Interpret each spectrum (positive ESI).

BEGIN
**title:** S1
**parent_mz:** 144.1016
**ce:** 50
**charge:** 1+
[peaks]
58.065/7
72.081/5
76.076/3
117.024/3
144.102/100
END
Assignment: The ion is C7H14NO2+. Estimated probability 0.99. It comes off at 461 s.
Peak assignments: 58.065: C3H8N+ loss of C4H6O2 | 72.081: C4H10N+ loss of C3H4O2 | 76.076: C3H10NO+ loss of C4H4O | 144.102: precursor

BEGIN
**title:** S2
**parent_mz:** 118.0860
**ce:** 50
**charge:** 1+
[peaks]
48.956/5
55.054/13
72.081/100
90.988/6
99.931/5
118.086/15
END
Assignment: The ion is C5H12NO2+. Class: Carboxylic acids and derivatives. Estimated probability 1.00. It comes off at 463 s.
Peak assignments: 55.054: C4H7+ loss of CH5NO2 | 72.081: C4H10N+ loss of CH2O2 | 118.086: precursor

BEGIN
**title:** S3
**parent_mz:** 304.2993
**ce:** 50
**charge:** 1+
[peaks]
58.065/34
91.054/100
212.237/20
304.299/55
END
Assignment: [M]+ of C21H38N: Benzododecinium, CCCCCCCCCCCC[N+](C)(C)Cc1ccccc1, or an isomer much like it. Estimated probability 0.97. It comes off at 460 s.
Peak assignments: 58.065: C3H8N+ | 91.054: C7H7+ | 212.237: C14H30N+ loss of C7H8 | 304.299: precursor
Chance of each structure for C21H38N [M]+: 97% Benzododecinium, CCCCCCCCCCCC[N+](C)(C)Cc1ccccc1 | 3% something else

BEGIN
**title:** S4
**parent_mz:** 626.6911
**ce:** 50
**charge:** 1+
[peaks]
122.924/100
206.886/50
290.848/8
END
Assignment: No confident match or formula. It comes off at 459 s.

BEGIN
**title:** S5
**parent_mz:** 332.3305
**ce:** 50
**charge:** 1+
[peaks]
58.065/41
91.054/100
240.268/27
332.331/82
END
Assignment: The ion is C23H42N+. Class: Benzene and substituted derivatives. Estimated probability 1.00. It comes off at 469 s.
Peak assignments: 58.065: C3H8N+ | 91.054: C7H7+ | 240.268: C16H34N+ loss of C7H8 | 332.331: precursor

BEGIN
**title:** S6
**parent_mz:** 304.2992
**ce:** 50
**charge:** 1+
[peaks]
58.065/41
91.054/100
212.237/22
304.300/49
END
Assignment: [M]+ of C21H38N: Benzododecinium, CCCCCCCCCCCC[N+](C)(C)Cc1ccccc1, or an isomer much like it. Estimated probability 0.97. It comes off at 465 s.
Peak assignments: 58.065: C3H8N+ | 91.054: C7H7+ | 212.237: C14H30N+ loss of C7H8 | 304.300: precursor
Chance of each structure for C21H38N [M]+: 97% Benzododecinium, CCCCCCCCCCCC[N+](C)(C)Cc1ccccc1 | 3% something else

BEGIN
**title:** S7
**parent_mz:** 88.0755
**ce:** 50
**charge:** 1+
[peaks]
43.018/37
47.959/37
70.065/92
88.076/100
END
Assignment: The ion is C4H10NO+. Possibly formed in the source. Estimated probability 1.00. It comes off at 461 s.
Peak assignments: 43.018: C2H3O+ loss of C2H7N | 70.065: C4H8N+ loss of H2O | 88.076: precursor

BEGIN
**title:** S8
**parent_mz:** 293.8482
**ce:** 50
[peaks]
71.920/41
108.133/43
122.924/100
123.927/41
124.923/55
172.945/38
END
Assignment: No annotation. It comes off at 460 s.

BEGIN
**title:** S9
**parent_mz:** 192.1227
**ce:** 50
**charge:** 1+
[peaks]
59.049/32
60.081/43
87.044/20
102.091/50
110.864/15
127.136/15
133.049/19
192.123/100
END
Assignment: The ion is C8H18NO4+. Estimated probability 1.00. It comes off at 466 s.
Peak assignments: 59.049: C3H7O+ loss of C5H11NO3 | 60.081: C3H10N+ loss of C5H8O4 | 87.044: C4H7O2+ loss of C4H11NO2 | 102.091: C5H12NO+ loss of C3H6O3 | 133.049: C5H9O4+ loss of C3H9N | 192.123: precursor

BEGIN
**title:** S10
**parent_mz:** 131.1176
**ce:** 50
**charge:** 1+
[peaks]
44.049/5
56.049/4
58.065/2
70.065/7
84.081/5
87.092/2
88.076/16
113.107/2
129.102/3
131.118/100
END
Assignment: C6H14N2O, seen as [M+H]+. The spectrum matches 1-Piperazineethanol, OCCN1CCNCC1 (MSI level 2). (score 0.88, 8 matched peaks). It comes off at 467 s.
Peak assignments: 44.049: C2H6N+ loss of C4H9NO | 56.049: C3H6N+ loss of C3H9NO | 58.065: C3H8N+ loss of C3H7NO | 70.065: C4H8N+ loss of C2H7NO | 84.081: C5H10N+ loss of CH5NO | 88.076: C4H10NO+ loss of C2H5N | 113.107: C6H13N2+ loss of H2O | 131.118: precursor

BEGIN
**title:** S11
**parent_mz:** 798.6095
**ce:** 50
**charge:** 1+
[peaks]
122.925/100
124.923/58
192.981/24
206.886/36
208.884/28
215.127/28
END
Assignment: Not annotated. It comes off at 466 s.

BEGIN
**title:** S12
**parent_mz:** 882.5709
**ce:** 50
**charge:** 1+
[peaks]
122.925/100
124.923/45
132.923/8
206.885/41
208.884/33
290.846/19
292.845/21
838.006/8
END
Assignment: Unassigned. It comes off at 463 s.

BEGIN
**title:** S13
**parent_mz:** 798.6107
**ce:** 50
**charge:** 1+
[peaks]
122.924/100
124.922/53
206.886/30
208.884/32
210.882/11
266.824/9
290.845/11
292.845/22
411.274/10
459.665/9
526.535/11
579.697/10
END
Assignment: Unknown. It comes off at 461 s.

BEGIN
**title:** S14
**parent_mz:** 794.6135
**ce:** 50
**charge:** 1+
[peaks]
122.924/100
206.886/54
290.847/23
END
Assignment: No annotation. It comes off at 460 s.

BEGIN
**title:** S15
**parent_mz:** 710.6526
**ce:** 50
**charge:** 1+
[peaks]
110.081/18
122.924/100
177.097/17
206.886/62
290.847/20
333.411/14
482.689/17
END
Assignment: No confident match or formula. It comes off at 469 s.

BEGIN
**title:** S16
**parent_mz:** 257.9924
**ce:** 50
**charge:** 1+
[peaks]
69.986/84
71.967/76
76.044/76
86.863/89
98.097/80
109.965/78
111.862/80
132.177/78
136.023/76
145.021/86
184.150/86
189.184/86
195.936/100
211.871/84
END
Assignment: No confident match or formula. It comes off at 460 s.

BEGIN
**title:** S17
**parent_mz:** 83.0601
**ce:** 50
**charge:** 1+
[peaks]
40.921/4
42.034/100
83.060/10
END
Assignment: The ion is C4H7N2+. Estimated probability 0.96. It comes off at 465 s.
Peak assignments: 42.034: C2H4N+ loss of C2H3N | 83.060: precursor

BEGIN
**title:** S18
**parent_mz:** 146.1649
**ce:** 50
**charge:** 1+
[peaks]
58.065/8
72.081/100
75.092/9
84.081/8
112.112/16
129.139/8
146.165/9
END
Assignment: Level 2: spermidine | C7H19N3 | [M+H]+ | NCCCCNCCCN. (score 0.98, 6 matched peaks). It comes off at 465 s.
Peak assignments: 58.065: C3H8N+ loss of C4H12N2 | 72.081: C4H10N+ loss of C3H10N2 | 75.092: C3H11N2+ loss of C4H9N | 129.139: C7H17N2+ loss of NH3 | 146.165: precursor

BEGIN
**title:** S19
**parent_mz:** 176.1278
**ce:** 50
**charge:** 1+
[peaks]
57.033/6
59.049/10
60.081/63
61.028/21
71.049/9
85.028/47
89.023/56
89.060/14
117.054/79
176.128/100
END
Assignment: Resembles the [M+H]+ spectrum of Carnitine (C[N+](C)(C)CC(O)CC(=O)[O-], m/z 162.1125); the precursor differs by +CH2. Likely C8H17NO3, observed as [M+H]+. Treat the relationship as a lead only. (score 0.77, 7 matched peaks). It comes off at 467 s.
Peak assignments: 57.033: C3H5O+ loss of C5H13NO2 | 60.081: C3H10N+ loss of C5H8O3 | 61.028: C2H5O2+ loss of C6H13NO | 71.049: C4H7O+ loss of C4H11NO2 | 85.028: C4H5O2+ loss of C4H13NO | 117.054: C5H9O3+ loss of C3H9N | 176.128: precursor

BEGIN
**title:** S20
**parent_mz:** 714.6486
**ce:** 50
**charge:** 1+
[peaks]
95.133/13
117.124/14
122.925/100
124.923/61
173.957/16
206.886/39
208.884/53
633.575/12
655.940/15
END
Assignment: Not annotated. It comes off at 460 s.

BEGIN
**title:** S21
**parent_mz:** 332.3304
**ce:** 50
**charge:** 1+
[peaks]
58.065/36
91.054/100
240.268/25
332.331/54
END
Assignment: [M]+ of C23H42N: Benzyl-dimethyl-tetradecylammonium, CCCCCCCCCCCCCC[N+](C)(C)Cc1ccccc1, or an isomer much like it. Estimated probability 0.97. It comes off at 460 s.
Peak assignments: 58.065: C3H8N+ | 91.054: C7H7+ | 240.268: C16H34N+ loss of C7H8 | 332.331: precursor
Chance of each structure for C23H42N [M]+: 97% Benzyl-dimethyl-tetradecylammonium, CCCCCCCCCCCCCC[N+](C)(C)Cc1ccccc1 | 3% something else

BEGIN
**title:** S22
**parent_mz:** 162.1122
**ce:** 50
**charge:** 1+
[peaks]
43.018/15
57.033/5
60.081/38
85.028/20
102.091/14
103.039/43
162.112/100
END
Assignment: The ion is C7H16NO3+. Estimated probability 1.00. It comes off at 468 s.
Peak assignments: 43.018: C2H3O+ loss of C5H13NO2 | 57.033: C3H5O+ loss of C4H11NO2 | 60.081: C3H10N+ loss of C4H6O3 | 85.028: C4H5O2+ loss of C3H11NO | 102.091: C5H12NO+ loss of C2H4O2 | 103.039: C4H7O3+ loss of C3H9N | 162.112: precursor

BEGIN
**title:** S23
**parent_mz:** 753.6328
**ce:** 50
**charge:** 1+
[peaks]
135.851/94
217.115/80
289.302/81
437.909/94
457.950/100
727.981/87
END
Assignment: No annotation. It comes off at 462 s.

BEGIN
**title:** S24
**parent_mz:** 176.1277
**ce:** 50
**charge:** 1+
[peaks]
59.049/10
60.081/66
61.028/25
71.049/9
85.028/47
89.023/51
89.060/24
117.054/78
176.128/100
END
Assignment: The ion is C8H18NO3+. Estimated probability 1.00. It comes off at 460 s.
Peak assignments: 59.049: C3H7O+ loss of C5H11NO2 | 60.081: C3H10N+ loss of C5H8O3 | 61.028: C2H5O2+ loss of C6H13NO | 71.049: C4H7O+ loss of C4H11NO2 | 85.028: C4H5O2+ loss of C4H13NO | 89.023: C3H5O3+ loss of C5H13N | 89.060: C4H9O2+ loss of C4H9NO | 117.054: C5H9O3+ loss of C3H9N | 176.128: precursor

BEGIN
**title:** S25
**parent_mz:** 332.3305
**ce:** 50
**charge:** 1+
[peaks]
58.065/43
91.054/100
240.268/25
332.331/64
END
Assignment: The ion is C23H42N+. Class: Benzene and substituted derivatives. Estimated probability 1.00. It comes off at 464 s.
Peak assignments: 58.065: C3H8N+ | 91.054: C7H7+ | 240.268: C16H34N+ loss of C7H8 | 332.331: precursor

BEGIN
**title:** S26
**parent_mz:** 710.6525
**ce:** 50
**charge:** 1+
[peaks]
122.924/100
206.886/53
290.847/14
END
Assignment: Not annotated. It comes off at 464 s.

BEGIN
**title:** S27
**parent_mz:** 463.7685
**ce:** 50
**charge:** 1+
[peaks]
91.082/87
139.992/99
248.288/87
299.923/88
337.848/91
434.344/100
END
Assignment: No annotation. It comes off at 463 s.

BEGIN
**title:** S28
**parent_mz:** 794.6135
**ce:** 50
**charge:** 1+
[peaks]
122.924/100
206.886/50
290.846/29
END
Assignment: No confident match or formula. It comes off at 465 s.

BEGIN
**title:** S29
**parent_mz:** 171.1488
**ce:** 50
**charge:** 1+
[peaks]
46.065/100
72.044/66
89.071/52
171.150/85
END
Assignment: [M+H]+ of C9H18N2O: 3-Cyclohexyl-1,1-dimethylurea, CN(C)C(=O)NC1CCCCC1. Estimated probability 0.90. It comes off at 460 s.
Peak assignments: 46.065: C2H8N+ loss of C7H11NO | 72.044: C3H6NO+ loss of C6H13N | 89.071: C3H9N2O+ loss of C6H10 | 171.150: precursor
Chance of each structure for C9H18N2O [M+H]+: 90% 3-Cyclohexyl-1,1-dimethylurea, CN(C)C(=O)NC1CCCCC1 | 10% something else

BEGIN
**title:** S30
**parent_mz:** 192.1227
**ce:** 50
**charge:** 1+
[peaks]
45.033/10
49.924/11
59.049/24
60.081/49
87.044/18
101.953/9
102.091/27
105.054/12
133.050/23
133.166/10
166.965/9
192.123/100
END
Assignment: The ion is C8H18NO4+. Estimated probability 1.00. It comes off at 461 s.
Peak assignments: 45.033: C2H5O+ loss of C6H13NO3 | 59.049: C3H7O+ loss of C5H11NO3 | 60.081: C3H10N+ loss of C5H8O4 | 87.044: C4H7O2+ loss of C4H11NO2 | 102.091: C5H12NO+ loss of C3H6O3 | 105.054: C4H9O3+ loss of C4H9NO | 133.050: C5H9O4+ loss of C3H9N | 192.123: precursor

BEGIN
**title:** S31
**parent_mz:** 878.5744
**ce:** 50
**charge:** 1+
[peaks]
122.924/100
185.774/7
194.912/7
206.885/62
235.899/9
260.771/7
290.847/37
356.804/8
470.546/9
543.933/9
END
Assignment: No confident match or formula. It comes off at 467 s.

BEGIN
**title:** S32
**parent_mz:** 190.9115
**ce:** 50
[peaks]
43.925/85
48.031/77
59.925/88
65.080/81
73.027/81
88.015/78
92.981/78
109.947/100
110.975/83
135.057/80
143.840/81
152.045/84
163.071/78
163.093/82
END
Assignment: Not annotated. It comes off at 463 s.

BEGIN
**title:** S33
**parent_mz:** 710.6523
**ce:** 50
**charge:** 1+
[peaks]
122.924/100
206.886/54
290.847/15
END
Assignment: Not annotated. It comes off at 460 s.

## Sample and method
Species: Homo sapiens (uninfected)
Mass spectrometer: Thermo Orbitrap Exploris 240
Sample: material: red blood cells; health: uninfected; treatment: vehicle (DMSO); time: 12 h; chromatography: HILIC; Atlantis Premier BEH Z-HILIC (100 x 2.1mm, 1.7um)
Title: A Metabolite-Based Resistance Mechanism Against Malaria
